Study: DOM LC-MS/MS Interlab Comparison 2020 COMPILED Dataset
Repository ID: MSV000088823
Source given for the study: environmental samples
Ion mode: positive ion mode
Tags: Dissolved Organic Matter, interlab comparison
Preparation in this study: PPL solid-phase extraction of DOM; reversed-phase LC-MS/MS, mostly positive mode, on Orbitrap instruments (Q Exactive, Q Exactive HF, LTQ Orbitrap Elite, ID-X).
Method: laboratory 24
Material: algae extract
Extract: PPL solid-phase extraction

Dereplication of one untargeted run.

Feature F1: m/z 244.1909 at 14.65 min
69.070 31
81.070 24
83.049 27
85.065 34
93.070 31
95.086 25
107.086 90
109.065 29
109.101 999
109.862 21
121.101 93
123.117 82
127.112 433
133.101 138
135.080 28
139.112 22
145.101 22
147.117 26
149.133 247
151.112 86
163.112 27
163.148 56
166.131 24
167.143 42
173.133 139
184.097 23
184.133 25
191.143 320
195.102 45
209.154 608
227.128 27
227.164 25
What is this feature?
Ion formula C13H26NO3+; adduct and structure open. Confidence 1.00.
Peak assignments: 107.086 C8H11+; 109.101 C8H13+; 123.117 C9H15+; 127.112 C8H15O+; 133.101 C10H13+; 149.133 C11H17+; 151.112 C10H15O+; 163.148 C12H19+; 167.143 C11H19O+; 173.133 C13H17+; 191.143 C13H19O+; 209.154 C13H21O2+

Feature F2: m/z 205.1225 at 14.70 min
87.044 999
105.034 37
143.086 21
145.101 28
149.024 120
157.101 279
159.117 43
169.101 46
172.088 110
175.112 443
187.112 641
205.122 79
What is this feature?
Ion formula C13H17O2+; adduct and structure open. Confidence 0.99.
Peak assignments: 87.044 C4H7O2+; 157.101 C12H13+; 159.117 C12H15+; 169.101 C13H13+; 172.088 C12H12O+•; 175.112 C12H15O+; 187.112 C13H15O+; 205.122 C13H17O2+ (precursor)

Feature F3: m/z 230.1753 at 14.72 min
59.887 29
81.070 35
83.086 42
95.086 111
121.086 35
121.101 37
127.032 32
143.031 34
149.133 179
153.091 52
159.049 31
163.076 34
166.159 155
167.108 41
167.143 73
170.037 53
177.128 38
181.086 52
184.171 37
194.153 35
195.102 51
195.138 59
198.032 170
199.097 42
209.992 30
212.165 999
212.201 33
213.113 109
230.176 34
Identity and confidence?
C12H24NO3+; most likely C12H23NO3 as [M+H]+. No structure assigned. Class: Fatty Acyls. Confidence 0.93.
Peak assignments: 83.086 C6H11+; 95.086 C7H11+; 149.133 C11H17+; 153.091 C9H13O2+; 166.159 C11H20N+; 167.108 C10H15O2+; 167.143 C11H19O+; 195.138 C12H19O2+; 212.165 C12H22NO2+; 230.176 C12H24NO3+ (precursor)
Chance of each structure for C12H23NO3 [M+H]+: 12-amino-12-oxododecanoic acid, NC(=O)CCCCCCCCCCC(=O)O (in silico), p=21%; none of these, p=79%

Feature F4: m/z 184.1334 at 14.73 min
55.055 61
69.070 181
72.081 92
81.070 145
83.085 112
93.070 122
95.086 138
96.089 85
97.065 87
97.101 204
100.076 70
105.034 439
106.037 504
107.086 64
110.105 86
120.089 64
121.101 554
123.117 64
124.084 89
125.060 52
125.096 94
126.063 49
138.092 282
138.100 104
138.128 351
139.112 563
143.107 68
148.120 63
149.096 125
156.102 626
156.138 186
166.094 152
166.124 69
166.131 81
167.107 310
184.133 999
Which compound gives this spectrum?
Ion formula C10H18NO2+; adduct and structure open. Confidence 0.99.
Peak assignments: 55.055 C4H7+; 69.070 C5H9+; 72.081 C4H10N+; 81.070 C6H9+; 83.085 C6H11+; 93.070 C7H9+; 95.086 C7H11+; 97.065 C6H9O+; 97.101 C7H13+; 100.076 C5H10NO+; 107.086 C8H11+; 123.117 C9H15+; 125.060 C7H9O2+; 125.096 C8H13O+; 138.092 C8H12NO+; 138.128 C9H16N+; 139.112 C9H15O+; 143.107 C8H15O2+; 149.096 C10H13O+; 156.102 C8H14NO2+; 156.138 C9H18NO+; 166.124 C10H16NO+; 167.107 C10H15O2+; 184.133 C10H18NO2+ (precursor)

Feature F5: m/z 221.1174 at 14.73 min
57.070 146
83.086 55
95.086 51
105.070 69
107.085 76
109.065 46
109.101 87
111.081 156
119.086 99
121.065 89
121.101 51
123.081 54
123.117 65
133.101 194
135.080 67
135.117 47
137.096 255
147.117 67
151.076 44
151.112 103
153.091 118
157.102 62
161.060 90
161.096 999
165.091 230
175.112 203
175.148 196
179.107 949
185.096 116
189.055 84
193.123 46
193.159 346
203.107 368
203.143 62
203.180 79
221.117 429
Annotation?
Ion formula C13H17O3+; adduct and structure open. Confidence 1.00.
Peak assignments: 57.070 C4H9+; 83.086 C6H11+; 95.086 C7H11+; 105.070 C8H9+; 107.085 C8H11+; 109.065 C7H9O+; 109.101 C8H13+; 111.081 C7H11O+; 119.086 C9H11+; 121.065 C8H9O+; 123.081 C8H11O+; 123.117 C9H15+; 133.101 C10H13+; 135.080 C9H11O+; 135.117 C10H15+; 137.096 C9H13O+; 147.117 C11H15+; 151.076 C9H11O2+; 151.112 C10H15O+; 153.091 C9H13O2+; 157.102 C12H13+; 161.060 C10H9O2+; 161.096 C11H13O+; 165.091 C10H13O2+; 175.112 C12H15O+; 179.107 C11H15O2+; 185.096 C13H13O+; 193.123 C12H17O2+; 203.107 C13H15O2+; 221.117 C13H17O3+ (precursor)

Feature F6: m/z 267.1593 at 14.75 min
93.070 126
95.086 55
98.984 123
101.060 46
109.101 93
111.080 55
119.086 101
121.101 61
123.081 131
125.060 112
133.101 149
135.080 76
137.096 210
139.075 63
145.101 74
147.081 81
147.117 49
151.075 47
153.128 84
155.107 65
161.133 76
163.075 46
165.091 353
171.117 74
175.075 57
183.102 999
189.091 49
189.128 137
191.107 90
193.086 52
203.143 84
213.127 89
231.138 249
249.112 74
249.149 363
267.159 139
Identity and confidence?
Ion formula C15H23O4+; adduct and structure open. Confidence 1.00.
Peak assignments: 93.070 C7H9+; 95.086 C7H11+; 101.060 C5H9O2+; 109.101 C8H13+; 111.080 C7H11O+; 119.086 C9H11+; 123.081 C8H11O+; 125.060 C7H9O2+; 133.101 C10H13+; 135.080 C9H11O+; 137.096 C9H13O+; 139.075 C8H11O2+; 145.101 C11H13+; 147.081 C10H11O+; 147.117 C11H15+; 151.075 C9H11O2+; 153.128 C10H17O+; 155.107 C9H15O2+; 161.133 C12H17+; 163.075 C10H11O2+; 165.091 C10H13O2+; 171.117 C13H15+; 183.102 C10H15O3+; 189.091 C12H13O2+; 189.128 C13H17O+; 191.107 C12H15O2+; 193.086 C11H13O3+; 203.143 C14H19O+; 213.127 C15H17O+; 231.138 C15H19O2+; 249.149 C15H21O3+; 267.159 C15H23O4+ (precursor)

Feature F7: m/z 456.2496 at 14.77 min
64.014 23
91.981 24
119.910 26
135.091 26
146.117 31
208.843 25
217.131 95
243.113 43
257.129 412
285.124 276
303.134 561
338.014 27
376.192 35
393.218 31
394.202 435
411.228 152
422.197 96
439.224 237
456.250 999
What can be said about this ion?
Ion formula C25H34N3O5+; adduct and structure open. Confidence 0.99.
Peak assignments: 135.091 C8H11N2+; 146.117 C7H16NO2+; 243.113 C14H15N2O2+; 257.129 C15H17N2O2+; 285.124 C16H17N2O3+; 303.134 C16H19N2O4+; 376.192 C24H26NO3+; 393.218 C24H29N2O3+; 394.202 C24H28NO4+; 411.228 C24H31N2O4+; 439.224 C25H31N2O5+; 456.250 C25H34N3O5+ (precursor)

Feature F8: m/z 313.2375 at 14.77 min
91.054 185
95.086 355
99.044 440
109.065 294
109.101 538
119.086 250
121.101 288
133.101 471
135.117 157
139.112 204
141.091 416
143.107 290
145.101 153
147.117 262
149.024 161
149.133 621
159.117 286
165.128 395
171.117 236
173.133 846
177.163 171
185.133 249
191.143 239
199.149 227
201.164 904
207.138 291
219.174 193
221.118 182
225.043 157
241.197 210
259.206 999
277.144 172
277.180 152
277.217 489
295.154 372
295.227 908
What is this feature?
Best ion formula, uncertain: C18H33O4+. Confidence 0.85.
Peak assignments: 91.054 C7H7+; 95.086 C7H11+; 99.044 C5H7O2+; 109.065 C7H9O+; 109.101 C8H13+; 119.086 C9H11+; 133.101 C10H13+; 135.117 C10H15+; 139.112 C9H15O+; 141.091 C8H13O2+; 143.107 C8H15O2+; 145.101 C11H13+; 147.117 C11H15+; 149.133 C11H17+; 159.117 C12H15+; 165.128 C11H17O+; 171.117 C13H15+; 177.163 C13H21+; 199.149 C15H19+; 201.164 C15H21+; 219.174 C15H23O+; 259.206 C18H27O+; 277.217 C18H29O2+; 295.227 C18H31O3+

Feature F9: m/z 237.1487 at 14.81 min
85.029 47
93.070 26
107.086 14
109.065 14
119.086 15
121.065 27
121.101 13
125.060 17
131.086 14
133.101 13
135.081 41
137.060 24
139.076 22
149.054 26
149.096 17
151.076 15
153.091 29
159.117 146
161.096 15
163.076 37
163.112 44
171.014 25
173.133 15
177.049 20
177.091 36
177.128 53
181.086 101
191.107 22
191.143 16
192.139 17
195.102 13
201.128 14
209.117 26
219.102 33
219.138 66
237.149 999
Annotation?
Ion formula C14H21O3+; adduct and structure open. Confidence 1.00.
Peak assignments: 85.029 C4H5O2+; 93.070 C7H9+; 107.086 C8H11+; 109.065 C7H9O+; 119.086 C9H11+; 121.065 C8H9O+; 125.060 C7H9O2+; 131.086 C10H11+; 133.101 C10H13+; 135.081 C9H11O+; 137.060 C8H9O2+; 139.076 C8H11O2+; 149.096 C10H13O+; 151.076 C9H11O2+; 153.091 C9H13O2+; 159.117 C12H15+; 161.096 C11H13O+; 163.076 C10H11O2+; 163.112 C11H15O+; 173.133 C13H17+; 177.091 C11H13O2+; 177.128 C12H17O+; 181.086 C10H13O3+; 191.107 C12H15O2+; 191.143 C13H19O+; 195.102 C11H15O3+; 201.128 C14H17O+; 209.117 C12H17O3+; 219.138 C14H19O2+; 237.149 C14H21O3+ (precursor)

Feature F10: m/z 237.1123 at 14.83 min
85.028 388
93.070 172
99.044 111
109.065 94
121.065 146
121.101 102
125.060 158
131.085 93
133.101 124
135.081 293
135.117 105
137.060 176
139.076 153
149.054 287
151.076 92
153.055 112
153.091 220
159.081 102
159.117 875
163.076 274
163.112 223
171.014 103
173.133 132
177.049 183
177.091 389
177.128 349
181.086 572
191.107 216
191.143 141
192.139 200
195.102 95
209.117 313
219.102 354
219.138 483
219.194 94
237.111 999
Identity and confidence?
Ion formula C13H17O4+; adduct and structure open. Confidence 0.99.
Peak assignments: 85.028 C4H5O2+; 93.070 C7H9+; 99.044 C5H7O2+; 109.065 C7H9O+; 121.065 C8H9O+; 125.060 C7H9O2+; 131.085 C10H11+; 133.101 C10H13+; 135.081 C9H11O+; 135.117 C10H15+; 137.060 C8H9O2+; 139.076 C8H11O2+; 151.076 C9H11O2+; 153.055 C8H9O3+; 153.091 C9H13O2+; 159.081 C11H11O+; 159.117 C12H15+; 163.076 C10H11O2+; 163.112 C11H15O+; 177.091 C11H13O2+; 181.086 C10H13O3+; 191.107 C12H15O2+; 195.102 C11H15O3+; 209.117 C12H17O3+; 219.102 C13H15O3+; 237.111 C13H17O4+ (precursor)

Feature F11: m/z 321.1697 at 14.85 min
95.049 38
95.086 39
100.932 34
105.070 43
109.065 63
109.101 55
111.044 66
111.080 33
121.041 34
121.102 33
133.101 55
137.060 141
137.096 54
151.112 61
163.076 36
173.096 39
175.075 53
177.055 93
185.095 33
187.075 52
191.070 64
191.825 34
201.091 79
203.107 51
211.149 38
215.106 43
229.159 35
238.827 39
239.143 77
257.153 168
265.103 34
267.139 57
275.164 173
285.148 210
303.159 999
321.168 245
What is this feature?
C18H25O5+; most likely C18H24O5 as [M+H]+. No structure assigned. Confidence 0.84.
Peak assignments: 105.070 C8H9+; 109.065 C7H9O+; 109.101 C8H13+; 111.044 C6H7O2+; 133.101 C10H13+; 137.060 C8H9O2+; 137.096 C9H13O+; 151.112 C10H15O+; 175.075 C11H11O2+; 177.055 C10H9O3+; 187.075 C12H11O2+; 191.070 C11H11O3+; 201.091 C13H13O2+; 203.107 C13H15O2+; 239.143 C17H19O+; 267.139 C18H19O2+; 275.164 C17H23O3+; 285.148 C18H21O3+; 303.159 C18H23O4+; 321.168 C18H25O5+ (precursor)

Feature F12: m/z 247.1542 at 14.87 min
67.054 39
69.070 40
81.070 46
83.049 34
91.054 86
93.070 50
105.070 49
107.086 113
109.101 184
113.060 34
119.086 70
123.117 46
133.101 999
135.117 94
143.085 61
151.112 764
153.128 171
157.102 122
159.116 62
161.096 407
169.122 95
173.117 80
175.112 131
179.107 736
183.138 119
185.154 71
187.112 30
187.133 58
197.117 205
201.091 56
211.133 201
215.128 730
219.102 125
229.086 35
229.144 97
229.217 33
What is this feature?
C12H23O5+; most likely C12H22O5 as [M+H]+. No structure assigned. Confidence 0.98.
Peak assignments: 69.070 C5H9+; 81.070 C6H9+; 91.054 C7H7+; 93.070 C7H9+; 105.070 C8H9+; 107.086 C8H11+; 109.101 C8H13+; 119.086 C9H11+; 123.117 C9H15+; 133.101 C10H13+; 135.117 C10H15+; 143.085 C11H11+; 151.112 C10H15O+; 153.128 C10H17O+; 157.102 C12H13+; 161.096 C11H13O+; 169.122 C10H17O2+; 173.117 C9H17O3+; 175.112 C12H15O+; 179.107 C11H15O2+; 183.138 C11H19O2+; 185.154 C11H21O2+; 187.133 C10H19O3+; 197.117 C11H17O3+; 211.133 C12H19O3+; 215.128 C11H19O4+; 229.144 C12H21O4+
Chance of each structure for C12H22O5 [M+H]+: COC(=O)CC(O)CCCCCCCC(=O)O (in silico), p=6%; 3-hydroxydodecanedioic acid, O=C(O)CCCCCCCCC(O)CC(=O)O, p=5%; none of these, p=89%

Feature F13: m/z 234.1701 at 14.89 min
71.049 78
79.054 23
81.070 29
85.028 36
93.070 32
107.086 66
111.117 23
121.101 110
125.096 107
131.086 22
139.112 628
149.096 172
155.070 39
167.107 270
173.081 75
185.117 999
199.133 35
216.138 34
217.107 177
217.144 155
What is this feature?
Ion formula C11H24NO4+; adduct and structure open. Confidence 1.00.
Peak assignments: 71.049 C4H7O+; 107.086 C8H11+; 125.096 C8H13O+; 139.112 C9H15O+; 149.096 C10H13O+; 167.107 C10H15O2+; 185.117 C10H17O3+; 217.144 C11H21O4+

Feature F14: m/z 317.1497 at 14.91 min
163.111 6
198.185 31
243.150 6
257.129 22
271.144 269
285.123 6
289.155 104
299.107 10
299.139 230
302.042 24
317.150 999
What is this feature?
C17H21N2O4+; most likely C17H20N2O4 as [M+H]+. No structure assigned. Confidence 0.87.
Peak assignments: 257.129 C15H17N2O2+; 271.144 C16H19N2O2+; 289.155 C16H21N2O3+; 299.139 C17H19N2O3+; 317.150 C17H21N2O4+ (precursor)

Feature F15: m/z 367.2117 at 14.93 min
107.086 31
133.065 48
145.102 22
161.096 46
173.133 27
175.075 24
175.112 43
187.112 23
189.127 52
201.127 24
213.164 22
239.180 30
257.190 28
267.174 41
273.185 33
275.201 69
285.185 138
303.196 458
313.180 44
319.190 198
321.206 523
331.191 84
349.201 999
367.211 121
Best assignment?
C20H31O6+; most likely C20H30O6 as [M+H]+. No structure assigned. Confidence 0.91.
Peak assignments: 133.065 C9H9O+; 161.096 C11H13O+; 175.112 C12H15O+; 189.127 C13H17O+; 267.174 C19H23O+; 275.201 C18H27O2+; 285.185 C19H25O2+; 303.196 C19H27O3+; 313.180 C20H25O3+; 319.190 C19H27O4+; 321.206 C19H29O4+; 331.191 C20H27O4+; 349.201 C20H29O5+; 367.211 C20H31O6+ (precursor)

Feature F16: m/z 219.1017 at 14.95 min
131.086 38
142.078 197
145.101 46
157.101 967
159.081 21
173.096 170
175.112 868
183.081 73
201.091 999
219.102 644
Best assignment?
Ion formula C13H15O3+; adduct and structure open. Confidence 1.00.
Peak assignments: 142.078 C11H10+•; 145.101 C11H13+; 157.101 C12H13+; 173.096 C12H13O+; 175.112 C12H15O+; 183.081 C13H11O+; 201.091 C13H13O2+; 219.102 C13H15O3+ (precursor)

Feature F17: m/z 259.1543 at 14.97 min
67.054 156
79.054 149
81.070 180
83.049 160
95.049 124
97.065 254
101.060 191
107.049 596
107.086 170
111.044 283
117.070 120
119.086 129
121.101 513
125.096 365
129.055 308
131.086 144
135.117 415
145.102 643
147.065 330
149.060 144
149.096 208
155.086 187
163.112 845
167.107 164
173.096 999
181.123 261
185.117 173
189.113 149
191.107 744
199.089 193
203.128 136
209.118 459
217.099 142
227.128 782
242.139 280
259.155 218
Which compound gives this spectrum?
C13H23O5+; most likely C13H22O5 as [M+H]+. No structure assigned. Confidence 0.98.
Peak assignments: 67.054 C5H7+; 79.054 C6H7+; 81.070 C6H9+; 83.049 C5H7O+; 95.049 C6H7O+; 97.065 C6H9O+; 101.060 C5H9O2+; 107.049 C7H7O+; 107.086 C8H11+; 111.044 C6H7O2+; 117.070 C9H9+; 119.086 C9H11+; 125.096 C8H13O+; 129.055 C6H9O3+; 131.086 C10H11+; 135.117 C10H15+; 145.102 C11H13+; 147.065 C6H11O4+; 149.096 C10H13O+; 155.086 C12H11+; 163.112 C11H15O+; 167.107 C10H15O2+; 173.096 C12H13O+; 181.123 C11H17O2+; 185.117 C10H17O3+; 189.113 C9H17O4+; 191.107 C12H15O2+; 203.128 C10H19O4+; 209.118 C12H17O3+; 227.128 C12H19O4+; 259.155 C13H23O5+ (precursor)

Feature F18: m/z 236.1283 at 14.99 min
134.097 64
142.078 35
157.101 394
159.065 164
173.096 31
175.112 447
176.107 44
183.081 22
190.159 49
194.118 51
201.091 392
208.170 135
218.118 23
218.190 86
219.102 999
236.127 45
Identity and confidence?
Ion formula C13H18NO3+; adduct and structure open. Confidence 1.00.
Peak assignments: 157.101 C12H13+; 175.112 C12H15O+; 176.107 C11H14NO+; 194.118 C11H16NO2+; 201.091 C13H13O2+; 219.102 C13H15O3+; 236.127 C13H18NO3+ (precursor)
